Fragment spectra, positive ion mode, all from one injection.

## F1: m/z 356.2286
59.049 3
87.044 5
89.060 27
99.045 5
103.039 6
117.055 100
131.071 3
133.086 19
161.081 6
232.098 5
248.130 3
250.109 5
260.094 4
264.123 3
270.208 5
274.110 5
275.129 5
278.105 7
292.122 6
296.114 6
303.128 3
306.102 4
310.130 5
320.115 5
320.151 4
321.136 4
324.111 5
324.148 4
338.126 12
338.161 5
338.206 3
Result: C15H34NO8+; most likely C15H30O8 as [M+NH4]+. No structure assigned. Class: Carboxylic acids and derivatives. (p = 0.93). It comes off at 5.2 min.
Annotated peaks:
- 87.044: C4H7O2+
- 89.060: C4H9O2+
- 99.045: C5H7O2+
- 103.039: C4H7O3+
- 117.055: C5H9O3+
- 133.086: C6H13O3+
- 161.081: C7H13O4+
Structure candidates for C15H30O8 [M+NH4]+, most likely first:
- CCOCCOCCOCCOCCOCCOCC(=O)OC: 0.44
- CCOC(=O)CCOCCOCCOCCOCCOCCO: 0.03
- not listed: 0.53

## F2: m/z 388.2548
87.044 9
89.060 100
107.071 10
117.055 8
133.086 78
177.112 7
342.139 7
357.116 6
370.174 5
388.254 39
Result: C16H34O9, seen as [M+NH4]+; assigned to Octaethylene glycol, OCCOCCOCCOCCOCCOCCOCCOCCO. Class: Organooxygen compounds. (p = 0.90). It comes off at 4.9 min.
Annotated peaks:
- 87.044: C4H7O2+
- 89.060: C4H9O2+ from *CCOCCO
- 107.071: C4H11O3+ from *OCCOCCO
- 117.055: C5H9O3+
- 133.086: C6H13O3+ from *CCOCCOCCO
- 177.112: C8H17O4+ from *CCOCCOCCOCCO
- 388.254: C16H38NO9+ precursor
Structure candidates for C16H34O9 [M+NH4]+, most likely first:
- Octaethylene glycol, OCCOCCOCCOCCOCCOCCOCCOCCO: 0.90
- not listed: 0.10

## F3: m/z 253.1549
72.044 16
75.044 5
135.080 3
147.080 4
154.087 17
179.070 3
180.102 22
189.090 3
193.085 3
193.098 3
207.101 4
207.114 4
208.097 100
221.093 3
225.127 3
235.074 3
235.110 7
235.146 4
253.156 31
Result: Ion formula probably C13H21N2O3+. (p = 0.67). It comes off at 3.2 min.
Annotated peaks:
- 72.044: C3H6NO+
- 75.044: C3H7O2+
- 147.080: C10H11O+
- 154.087: C8H12NO2+
- 180.102: C10H14NO2+
- 207.101: C12H15O3+
- 208.097: C11H14NO3+
- 253.156: C13H21N2O3+ precursor

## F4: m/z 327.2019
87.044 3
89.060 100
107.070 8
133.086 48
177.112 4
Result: C14H30O8, seen as [M+H]+; assigned to heptaethylene glycol, OCCOCCOCCOCCOCCOCCOCCO. Class: Organooxygen compounds. (p = 0.92). It comes off at 4.5 min.
Annotated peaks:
- 89.060: C4H9O2+ from *CCOCCO
- 107.070: C4H11O3+ from *OCCOCCO
- 133.086: C6H13O3+ from *CCOCCOCCO
- 177.112: C8H17O4+ from *CCOCCOCCOCCO
Structure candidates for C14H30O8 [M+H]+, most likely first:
- heptaethylene glycol, OCCOCCOCCOCCOCCOCCOCCO: 0.92
- not listed: 0.08

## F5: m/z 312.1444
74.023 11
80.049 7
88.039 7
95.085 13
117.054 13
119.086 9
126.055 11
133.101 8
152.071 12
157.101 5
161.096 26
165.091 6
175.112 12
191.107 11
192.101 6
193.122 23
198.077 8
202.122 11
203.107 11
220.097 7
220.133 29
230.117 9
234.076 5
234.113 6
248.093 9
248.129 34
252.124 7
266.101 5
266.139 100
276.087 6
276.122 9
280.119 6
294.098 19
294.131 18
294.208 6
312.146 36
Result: C15H21NO6, [M+H]+: 3-Pyrrolidineacetic acid, 2-carboxy-4-[(1Z,3E,5R)-5-carboxy-1-methyl-1,3-hexadien-1-yl]-, (2S,3S,4S)- or an isomer (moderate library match). CC(=CC=CC(C)C(=O)O)C1CNC(C(=O)O)C1CC(=O)O. Compound class: Organic acids and derivatives / Carboxylic acids and derivatives. It comes off at 4.3 min.
Annotated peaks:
- 74.023: C2H4NO2+
- 80.049: C5H6N+
- 88.039: C3H6NO2+
- 95.085: C7H11+
- 119.086: C9H11+
- 126.055: C6H8NO2+
- 133.101: C10H13+
- 152.071: C8H10NO2+
- 157.101: C12H13+
- 161.096: C11H13O+
- 165.091: C10H13O2+
- 175.112: C12H15O+
- 191.107: C12H15O2+
- 192.101: C11H14NO2+
- 193.122: C12H17O2+
- 198.077: C9H12NO4+
- 202.122: C13H16NO+
- 203.107: C13H15O2+
- 220.133: C13H18NO2+
- 230.117: C14H16NO2+
- 248.129: C14H18NO3+
- 266.139: C14H20NO4+
- 312.146: C15H22NO6+ precursor

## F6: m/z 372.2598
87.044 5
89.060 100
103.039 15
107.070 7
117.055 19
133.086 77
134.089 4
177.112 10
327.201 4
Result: C16H38NO8+; most likely C16H34O8 as [M+NH4]+. No structure assigned. (p = 0.92). It comes off at 4.5 min.
Annotated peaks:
- 87.044: C4H7O2+
- 89.060: C4H9O2+
- 103.039: C4H7O3+
- 107.070: C4H11O3+
- 117.055: C5H9O3+
- 133.086: C6H13O3+
- 177.112: C8H17O4+
- 327.201: C14H31O8+

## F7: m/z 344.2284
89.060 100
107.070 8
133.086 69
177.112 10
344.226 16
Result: C14H30O8, seen as [M+NH4]+; assigned to heptaethylene glycol, OCCOCCOCCOCCOCCOCCOCCO. Class: Organooxygen compounds. (p = 0.94). It comes off at 4.5 min.
Annotated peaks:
- 89.060: C4H9O2+ from *CCOCCO
- 107.070: C4H11O3+ from *OCCOCCO
- 133.086: C6H13O3+ from *CCOCCOCCO
- 177.112: C8H17O4+ from *CCOCCOCCOCCO
- 344.226: C14H34NO8+ precursor
Structure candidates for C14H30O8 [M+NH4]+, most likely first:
- heptaethylene glycol, OCCOCCOCCOCCOCCOCCOCCO: 0.94
- not listed: 0.06

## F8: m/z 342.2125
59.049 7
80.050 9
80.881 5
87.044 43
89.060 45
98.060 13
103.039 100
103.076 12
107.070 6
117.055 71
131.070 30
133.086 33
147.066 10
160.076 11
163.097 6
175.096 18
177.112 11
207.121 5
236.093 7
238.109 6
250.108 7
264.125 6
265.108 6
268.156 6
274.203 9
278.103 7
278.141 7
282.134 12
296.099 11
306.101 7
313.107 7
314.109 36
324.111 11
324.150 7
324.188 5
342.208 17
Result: C14H32NO8+; most likely C14H28O8 as [M+NH4]+. No structure assigned. (p = 0.94). It comes off at 3.9 min.
Annotated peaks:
- 59.049: C3H7O+
- 87.044: C4H7O2+
- 89.060: C4H9O2+
- 103.039: C4H7O3+
- 103.076: C5H11O2+
- 107.070: C4H11O3+
- 117.055: C5H9O3+
- 131.070: C6H11O3+
- 133.086: C6H13O3+
- 147.066: C6H11O4+
- 160.076: C10H10NO+
- 163.097: C7H15O4+
- 175.096: C8H15O4+
- 177.112: C8H17O4+

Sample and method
Source given for the study: environmental samples
MS platform: Q Exactive
Study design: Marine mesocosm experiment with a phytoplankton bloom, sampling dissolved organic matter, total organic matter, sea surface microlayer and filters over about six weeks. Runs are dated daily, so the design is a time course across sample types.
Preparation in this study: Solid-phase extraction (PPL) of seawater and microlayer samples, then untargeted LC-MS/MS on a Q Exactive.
Sample metadata: setting: seaspray mesocosm; material: total organic matter; extract: solid-phase extraction (PPL)
Title: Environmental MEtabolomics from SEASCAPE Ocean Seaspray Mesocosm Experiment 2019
